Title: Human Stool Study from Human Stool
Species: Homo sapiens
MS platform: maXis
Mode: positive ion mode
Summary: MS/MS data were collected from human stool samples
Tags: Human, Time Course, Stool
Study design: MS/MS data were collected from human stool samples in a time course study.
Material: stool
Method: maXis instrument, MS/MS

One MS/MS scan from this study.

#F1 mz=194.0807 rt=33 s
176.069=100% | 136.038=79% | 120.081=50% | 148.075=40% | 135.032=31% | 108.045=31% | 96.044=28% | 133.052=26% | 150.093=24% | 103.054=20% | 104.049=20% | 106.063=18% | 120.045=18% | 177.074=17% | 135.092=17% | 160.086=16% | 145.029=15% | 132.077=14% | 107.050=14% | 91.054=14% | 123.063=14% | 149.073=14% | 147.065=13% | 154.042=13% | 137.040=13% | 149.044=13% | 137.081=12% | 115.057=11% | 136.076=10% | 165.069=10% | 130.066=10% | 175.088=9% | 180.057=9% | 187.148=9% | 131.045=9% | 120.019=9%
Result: Ion C10H12NO3+, likely [M+H]+ of C10H11NO3; structure open.
Peak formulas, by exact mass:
m/z 91.054 C7H7+
m/z 96.044 C5H6NO+ (C5H6O2 lost)
m/z 103.054 C8H7+ (C2H5NO3 lost)
m/z 104.049 C7H6N+ (C3H6O3 lost)
m/z 107.050 C7H7O+ (C3H5NO2 lost)
m/z 108.045 C6H6NO+ (C4H6O2 lost)
m/z 120.045 C7H6NO+ (C3H6O2 lost)
m/z 120.081 C8H10N+ (C2H2O3 lost)
m/z 130.066 C9H8N+ (CH2O2 + H2O lost)
m/z 136.038 C7H6NO2+ (C3H6O lost)
m/z 136.076 C8H10NO+ (C2H2O2 lost)
m/z 145.029 C9H5O2+ (CH7NO lost)
m/z 148.075 C9H10NO+ (CH2O2 lost)
m/z 176.069 C10H10NO2+ (H2O lost)
Structure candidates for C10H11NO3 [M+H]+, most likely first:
prop-2-enyl 5-amino-2-hydroxybenzoate, C=CCOC(=O)c1cc(N)ccc1O, p=45%
4-amino-2-cyclopropyloxybenzoic acid, Nc1ccc(C(=O)O)c(OC2CC2)c1, p=14%
5-amino-2-cyclopropyloxybenzoic acid, Nc1ccc(OC2CC2)c(C(=O)O)c1, p=4%
none of these, p=37%
